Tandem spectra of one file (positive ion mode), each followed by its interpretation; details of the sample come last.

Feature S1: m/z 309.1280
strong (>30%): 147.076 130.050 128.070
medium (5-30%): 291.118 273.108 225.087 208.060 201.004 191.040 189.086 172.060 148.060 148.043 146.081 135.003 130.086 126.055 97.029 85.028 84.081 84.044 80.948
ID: Ion C11H21N2O8+, likely [M+H]+ of C11H20N2O8; structure open. tR 22 s.
Peak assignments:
  84.044: C4H6NO+
  84.081: C5H10N+
  85.028: C4H5O2+
  97.029: C5H5O2+
  126.055: C6H8NO2+ loss of C5H13NO6
  128.070: C6H10NO2+ loss of C5H11NO6
  130.050: C5H8NO3+ loss of C6H13NO5
  130.086: C6H12NO2+ loss of C5H9NO6
  135.003: C2H3N2O5+ loss of C9H18O3
  146.081: C6H12NO3+ loss of C5H9NO5
  147.076: C5H11N2O3+ loss of C6H10O5
  148.060: C5H10NO4+ loss of C6H11NO4
  172.060: C7H10NO4+ loss of C4H11NO4
  189.086: C7H13N2O4+ loss of C4H8O4
  208.060: C10H10NO4+ loss of CH11NO4
  225.087: C10H13N2O4+ loss of CH8O4
  273.108: C11H17N2O6+ loss of 2 H2O
  291.118: C11H19N2O7+ loss of H2O
Possible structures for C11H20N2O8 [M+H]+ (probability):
  12% NC(=O)CCC(NCC1(O)OCC(O)C(O)C1O)C(=O)O
  10% NC(=O)CCC(NCC(=O)C(O)C(O)C(O)CO)C(=O)O
  9% NC(=O)CCC(NC(C=O)C(O)C(O)C(O)CO)C(=O)O (in silico)
  5% NC(=O)CCC(NC1OC(CO)C(O)C(O)C1O)C(=O)O
  64% other

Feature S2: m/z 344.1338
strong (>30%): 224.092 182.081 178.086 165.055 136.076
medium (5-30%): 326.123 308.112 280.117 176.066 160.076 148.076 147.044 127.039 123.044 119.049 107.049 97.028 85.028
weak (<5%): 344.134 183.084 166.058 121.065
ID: The ion is C15H22NO8+. tR 24 s.
Peak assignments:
  85.028: C4H5O2+
  97.028: C5H5O2+
  107.049: C7H7O+
  119.049: C8H7O+
  121.065: C8H9O+
  123.044: C7H7O2+
  127.039: C6H7O3+
  136.076: C8H10NO+
  147.044: C9H7O2+ loss of C6H15NO6
  148.076: C9H10NO+ loss of C6H12O7
  160.076: C10H10NO+ loss of C5H12O7
  165.055: C9H9O3+ loss of C6H13NO5
  178.086: C10H12NO2+ loss of C5H10O6
  182.081: C9H12NO3+ loss of C6H10O5
  224.092: C11H14NO4+ loss of C4H8O4
  280.117: C14H18NO5+ loss of CH2O2 + H2O
  308.112: C15H18NO6+ loss of 2 H2O
  326.123: C15H20NO7+ loss of H2O
  344.134: C15H22NO8+ precursor

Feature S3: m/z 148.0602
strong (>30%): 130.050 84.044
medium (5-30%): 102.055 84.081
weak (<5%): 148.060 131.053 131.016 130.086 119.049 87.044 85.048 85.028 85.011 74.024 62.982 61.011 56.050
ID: [M+H]+ of glutamic acid (C5H9NO4); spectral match. C(N)(CCC(=O)O)C(=O)O. tR 24 s.
Peak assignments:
  56.050: C3H6N+ loss of C2H4O4
  84.044: C4H6NO+ loss of CH2O2 + H2O
  85.028: C4H5O2+ loss of CH5NO2
  102.055: C4H8NO2+ loss of CH2O2
  130.050: C5H8NO3+ loss of H2O
  148.060: C5H10NO4+ precursor

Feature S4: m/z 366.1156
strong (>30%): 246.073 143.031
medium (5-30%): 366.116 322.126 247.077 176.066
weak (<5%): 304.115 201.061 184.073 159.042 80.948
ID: Ion C15H21NNaO8+, likely [M+Na]+ of C15H21NO8; structure open. Likely class: Carboxylic acids and derivatives. tR 24 s.
Peak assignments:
  143.031: C4H8NaO4+
  246.073: C11H13NNaO4+ loss of C4H8O4
  322.126: C14H21NNaO6+ loss of CO2
  366.116: C15H21NNaO8+ precursor
Possible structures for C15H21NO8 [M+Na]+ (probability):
  9% O=CC(NC(Cc1ccc(O)cc1)C(=O)O)C(O)C(O)C(O)CO (in silico)
  7% N-(1-deoxy-fructopyranos-1-yl)-tyrosine betaine, O=C(O)C(Cc1ccc(O)cc1)NCC1(O)OCC(O)C(O)C1O
  3% O=C(O)C(Cc1ccc(O)cc1)N=CC(O)C(O)C(O)C(O)CO (in silico)
  81% other

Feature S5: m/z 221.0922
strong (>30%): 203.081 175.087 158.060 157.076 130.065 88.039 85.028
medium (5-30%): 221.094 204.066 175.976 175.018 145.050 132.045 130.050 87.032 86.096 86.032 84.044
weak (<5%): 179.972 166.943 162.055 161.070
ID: Ion C11H13N2O3+, likely [M+H]+ of C11H12N2O3; structure open. tR 26 s.
Peak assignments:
  84.044: C4H6NO+ loss of C7H7NO2
  85.028: C4H5O2+ loss of C7H8N2O
  88.039: C3H6NO2+ loss of C8H7NO
  130.050: C5H8NO3+ loss of C6H5N
  130.065: C9H8N+ loss of C2H5NO3
  132.045: C8H6NO+ loss of C3H7NO2
  157.076: C10H9N2+ loss of CH2O2 + H2O
  158.060: C10H8NO+ loss of CH5NO2
  162.055: C9H8NO2+ loss of C2H5NO
  175.087: C10H11N2O+ loss of CH2O2
  203.081: C11H11N2O2+ loss of H2O
  204.066: C11H10NO3+ loss of NH3
  221.094: C11H13N2O3+ precursor
Possible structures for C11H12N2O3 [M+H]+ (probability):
  33% Oxindolylalanine, NC(CC1C(=O)Nc2ccccc21)C(=O)O
  12% O=C(O)C1CC2(O)c3ccccc3NC2N1
  5% O=CC1CC2(O)c3ccccc3NC2(O)N1
  50% other

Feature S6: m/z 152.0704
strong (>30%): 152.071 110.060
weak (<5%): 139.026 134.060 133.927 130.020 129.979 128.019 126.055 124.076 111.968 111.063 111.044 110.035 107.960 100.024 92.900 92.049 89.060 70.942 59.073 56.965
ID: C8H9NO2, seen as [M+H]+; assigned to Acetaminophen, CC(=O)Nc1ccc(O)cc1. tR 27 s.
Peak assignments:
  110.060: C6H8NO+ loss of C2H2O
  111.044: C6H7O2+ loss of C2H3N
  152.071: C8H10NO2+ precursor
Possible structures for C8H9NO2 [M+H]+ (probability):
  91% Acetaminophen, CC(=O)Nc1ccc(O)cc1
  9% other

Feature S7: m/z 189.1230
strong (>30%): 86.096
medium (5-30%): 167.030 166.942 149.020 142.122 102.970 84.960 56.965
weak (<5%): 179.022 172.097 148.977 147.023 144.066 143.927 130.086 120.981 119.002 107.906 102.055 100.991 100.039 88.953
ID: Ion C8H17N2O3+, likely [M+H]+ of C8H16N2O3; structure open. tR 28 s.
Peak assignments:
  86.096: C5H12N+ loss of C3H5NO3
  100.039: C4H6NO2+ loss of C4H11NO

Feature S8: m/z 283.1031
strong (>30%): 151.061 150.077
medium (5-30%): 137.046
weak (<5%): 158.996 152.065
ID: Ion C11H15N4O5+, likely [M+H]+ of C11H14N4O5; structure open. tR 29 s.
Peak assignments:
  137.046: C5H5N4O+ loss of C6H10O4
  151.061: C6H7N4O+ loss of C5H8O4
Possible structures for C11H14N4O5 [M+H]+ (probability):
  6% 1-Methylinosine, Cn1cnc2c(ncn2C2OC(CO)C(O)C2O)c1=O
  5% 6-O-methylinosine, COc1ncnc2c1ncn2C1OC(CO)C(O)C1O
  89% other

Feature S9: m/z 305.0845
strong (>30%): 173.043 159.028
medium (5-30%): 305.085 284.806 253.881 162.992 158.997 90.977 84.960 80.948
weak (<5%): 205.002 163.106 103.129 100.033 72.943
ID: Ion C11H14N4NaO5+, likely [M+Na]+ of C11H14N4O5; structure open. Another ion of the same compound would help confirm this. tR 29 s.
Peak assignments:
  159.028: C5H4N4NaO+ loss of C6H10O4
  173.043: C6H6N4NaO+ loss of C5H8O4
  305.085: C11H14N4NaO5+ precursor

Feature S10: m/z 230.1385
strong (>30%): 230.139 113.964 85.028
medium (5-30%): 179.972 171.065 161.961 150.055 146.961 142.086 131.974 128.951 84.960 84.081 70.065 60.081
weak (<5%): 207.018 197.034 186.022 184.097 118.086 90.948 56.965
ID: Lipid: CAR 4:1 (C11H19NO4, [M+H]+). tR 29 s.
Peak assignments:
  60.081: C3H10N+ loss of C8H10O4
  70.065: C4H8N+ loss of C7H12O4
  84.081: C5H10N+ loss of C6H10O4
  85.028: C4H5O2+ loss of C7H15NO2
  142.086: C7H12NO2+ loss of C4H8O2
  150.055: C8H8NO2+ loss of C3H12O2
  171.065: C8H11O4+ loss of C3H9N
  230.139: C11H20NO4+ precursor

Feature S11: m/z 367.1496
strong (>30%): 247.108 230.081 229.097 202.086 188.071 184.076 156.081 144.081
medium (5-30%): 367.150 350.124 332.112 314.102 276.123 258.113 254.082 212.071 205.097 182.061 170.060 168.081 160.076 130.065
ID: C17H23N2O7+ fits the precursor and fragments; [M+H]+ of C17H22N2O7. Structure not assigned. tR 30 s.
Peak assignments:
  130.065: C9H8N+
  144.081: C10H10N+
  156.081: C11H10N+
  160.076: C10H10NO+
  168.081: C12H10N+ loss of C5H13NO7
  170.060: C11H8NO+ loss of C6H15NO6
  182.061: C12H8NO+ loss of C5H15NO6
  184.076: C12H10NO+ loss of C5H13NO6
  188.071: C11H10NO2+ loss of C6H13NO5
  202.086: C12H12NO2+ loss of C5H11NO5
  205.097: C11H13N2O2+ loss of C6H10O5
  229.097: C13H13N2O2+ loss of C4H10O5
  230.081: C13H12NO3+ loss of C4H11NO4
  247.108: C13H15N2O3+ loss of C4H8O4
  254.082: C15H12NO3+ loss of C2H11NO4
  258.113: C15H16NO3+ loss of C2H7NO4
  276.123: C15H18NO4+ loss of C2H5NO3
  314.102: C17H16NO5+ loss of 2 H2O + NH3
  332.112: C17H18NO6+ loss of H2O + NH3
  350.124: C17H20NO7+ loss of NH3
  367.150: C17H23N2O7+ precursor

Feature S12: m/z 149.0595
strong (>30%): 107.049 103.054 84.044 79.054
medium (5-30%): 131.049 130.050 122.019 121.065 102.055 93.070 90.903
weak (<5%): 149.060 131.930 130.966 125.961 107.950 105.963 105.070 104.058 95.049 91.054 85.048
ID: Ion C9H9O2+, likely [M+H]+ of C9H8O2; structure open. tR 32 s.
Peak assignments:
  79.054: C6H7+ loss of C3H2O2
  93.070: C7H9+ loss of C2O2
  103.054: C8H7+ loss of CH2O2
  107.049: C7H7O+ loss of C2H2O
  121.065: C8H9O+ loss of CO
  131.049: C9H7O+ loss of H2O
  149.060: C9H9O2+ precursor

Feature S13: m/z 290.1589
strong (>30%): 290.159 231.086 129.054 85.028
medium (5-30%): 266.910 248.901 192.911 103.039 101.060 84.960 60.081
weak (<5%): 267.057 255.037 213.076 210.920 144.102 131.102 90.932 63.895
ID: [M+H]+ of CAR 6:1;O2, C13H23NO6 (rule-based lipid annotation). tR 38 s.
Peak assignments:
  60.081: C3H10N+
  85.028: C4H5O2+
  101.060: C5H9O2+ loss of C8H15NO4
  103.039: C4H7O3+ loss of C9H17NO3
  129.054: C6H9O3+ loss of C7H15NO3
  213.076: C10H13O5+ loss of C3H11NO
  231.086: C10H15O6+ loss of C3H9N
  290.159: C13H24NO6+ precursor

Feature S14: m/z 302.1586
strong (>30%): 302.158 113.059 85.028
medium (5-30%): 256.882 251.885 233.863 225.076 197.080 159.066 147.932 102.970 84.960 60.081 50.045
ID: Fragments are those of a acylcarnitine. Mass fits CAR 7:2;O2, C14H23NO6, as [M+H]+. tR 41 s.
Peak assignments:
  60.081: C3H10N+
  85.028: C4H5O2+
  113.059: C6H9O2+ loss of C8H15NO4
  159.066: C7H11O4+ loss of C7H13NO2
  197.080: C10H13O4+ loss of C4H11NO2
  225.076: C11H13O5+ loss of C3H11NO
  302.158: C14H24NO6+ precursor

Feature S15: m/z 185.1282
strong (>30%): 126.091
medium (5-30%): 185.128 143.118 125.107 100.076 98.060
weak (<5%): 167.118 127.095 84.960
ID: The ion is C9H17N2O2+. tR 43 s.
Peak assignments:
  98.060: C5H8NO+ loss of C4H9NO
  100.076: C5H10NO+ loss of C4H7NO
  125.107: C7H13N2+ loss of C2H4O2
  126.091: C7H12NO+ loss of C2H5NO
  143.118: C7H15N2O+ loss of C2H2O
  185.128: C9H17N2O2+ precursor

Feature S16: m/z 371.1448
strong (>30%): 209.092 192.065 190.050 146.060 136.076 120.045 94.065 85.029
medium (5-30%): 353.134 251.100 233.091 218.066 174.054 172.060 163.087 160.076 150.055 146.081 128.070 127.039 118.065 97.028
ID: Ion C16H23N2O8+, likely [M+H]+ of C16H22N2O8; structure open. Likely class: Organooxygen compounds. tR 44 s.
Peak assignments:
  85.029: C4H5O2+
  94.065: C6H8N+
  97.028: C5H5O2+
  118.065: C8H8N+
  120.045: C7H6NO+
  127.039: C6H7O3+
  128.070: C6H10NO2+
  136.076: C8H10NO+
  146.060: C9H8NO+
  146.081: C6H12NO3+
  150.055: C8H8NO2+
  160.076: C10H10NO+
  163.087: C9H11N2O+
  172.060: C7H10NO4+ loss of C9H13NO4
  174.054: C10H8NO2+ loss of C6H15NO6
  190.050: C10H8NO3+ loss of C6H15NO5
  192.065: C10H10NO3+ loss of C6H13NO5
  209.092: C10H13N2O3+ loss of C6H10O5
  218.066: C8H12NO6+ loss of C8H11NO2
  233.091: C12H13N2O3+ loss of C4H10O5
  353.134: C16H21N2O7+ loss of H2O
Possible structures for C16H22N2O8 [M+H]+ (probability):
  19% NC(CC(=O)c1ccccc1NC1OC(CO)C(O)C(O)C1O)C(=O)O
  9% Nc1ccccc1C(=O)CC(NC1OC(CO)C(O)C(O)C1O)C(=O)O (in silico)
  3% Nc1ccccc1C(=O)CC(NCC(=O)C(O)C(O)C(O)CO)C(=O)O (in silico)
  69% other

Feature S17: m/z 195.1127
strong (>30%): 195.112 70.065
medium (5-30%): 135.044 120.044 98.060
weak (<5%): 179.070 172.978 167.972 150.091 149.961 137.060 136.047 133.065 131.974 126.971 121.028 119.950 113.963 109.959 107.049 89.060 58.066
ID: Ion C10H15N2O2+, likely [M+H]+ of C10H14N2O2; structure open. tR 48 s.
Peak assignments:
  58.066: C3H8N+ loss of C7H7NO2
  70.065: C4H8N+ loss of C6H7NO2
  98.060: C5H8NO+ loss of C5H7NO
  120.044: C7H6NO+ loss of C3H9NO
  133.065: C9H9O+ loss of CH6N2O
  135.044: C8H7O2+ loss of C2H8N2
  137.060: C8H9O2+ loss of C2H6N2
  150.091: C9H12NO+ loss of CH3NO
  195.112: C10H15N2O2+ precursor
Possible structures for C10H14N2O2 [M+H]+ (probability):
  53% O=C1C2CCCN2C(=O)C2CCCN12
  3% C=CCC1NC(=O)C2CCCN2C1=O
  44% other

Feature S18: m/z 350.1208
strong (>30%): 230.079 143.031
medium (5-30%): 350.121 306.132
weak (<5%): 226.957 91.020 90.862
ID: Ion C15H21NNaO7+, likely [M+Na]+ of C15H21NO7; structure open. Likely class: Carboxylic acids and derivatives. tR 53 s.
Peak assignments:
  143.031: C4H8NaO4+
  230.079: C11H13NNaO3+ loss of C4H8O4
  306.132: C14H21NNaO5+ loss of CO2
  350.121: C15H21NNaO7+ precursor
Possible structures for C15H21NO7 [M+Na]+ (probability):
  15% O=CC(NC(Cc1ccccc1)C(=O)O)C(O)C(O)C(O)CO
  85% other

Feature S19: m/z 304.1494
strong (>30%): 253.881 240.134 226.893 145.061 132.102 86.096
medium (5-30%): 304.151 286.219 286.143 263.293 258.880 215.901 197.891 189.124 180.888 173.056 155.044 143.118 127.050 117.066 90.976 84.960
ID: Ion C12H22N3O6+, likely [M+H]+ of C12H21N3O6; structure open. tR 54 s.
Peak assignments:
  86.096: C5H12N+
  117.066: C4H9N2O2+ loss of C8H13NO4
  127.050: C5H7N2O2+ loss of C7H15NO4
  132.102: C6H14NO2+ loss of C6H8N2O4
  143.118: C7H15N2O+ loss of C5H7NO5
  145.061: C5H9N2O3+ loss of C7H13NO3
  173.056: C6H9N2O4+ loss of C6H13NO2
  189.124: C8H17N2O3+ loss of C4H5NO3
  240.134: C11H18N3O3+ loss of CH2O2 + H2O
  304.151: C12H22N3O6+ precursor
Possible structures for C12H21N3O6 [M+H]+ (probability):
  18% Asp-Gly-Leu, CC(C)CC(NC(=O)CNC(=O)C(N)CC(=O)O)C(=O)O
  7% Asp-Gly-Ile, CCC(C)C(NC(=O)CNC(=O)C(N)CC(=O)O)C(=O)O
  75% other

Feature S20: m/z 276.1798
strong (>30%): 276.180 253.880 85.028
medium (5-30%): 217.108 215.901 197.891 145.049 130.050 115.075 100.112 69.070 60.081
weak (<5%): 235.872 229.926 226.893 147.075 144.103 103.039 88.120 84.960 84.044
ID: Fragments are those of a acylcarnitine. Mass fits CAR 6:0;O, C13H25NO5, as [M+H]+. tR 56 s.
Peak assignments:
  60.081: C3H10N+
  69.070: C5H9+
  84.044: C4H6NO+ loss of C9H20O4
  85.028: C4H5O2+ loss of C9H21NO3
  100.112: C6H14N+ loss of C7H12O5
  115.075: C6H11O2+ loss of C7H15NO3
  130.050: C5H8NO3+ loss of C8H18O2
  144.103: C7H14NO2+ loss of C6H12O3
  145.049: C6H9O4+ loss of C7H17NO
  276.180: C13H26NO5+ precursor

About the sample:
Source: Homo sapiens
Mass spectrometer: Q Exactive
Sample metadata: material: serum (NIST SRM 1950); method: Kinetex 1.7 um C18; extract: 80% ethanol; dose: dilution factor 1
Data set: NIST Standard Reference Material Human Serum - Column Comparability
Tags: GNPS, NIST, Serum, Chromatography
MassIVE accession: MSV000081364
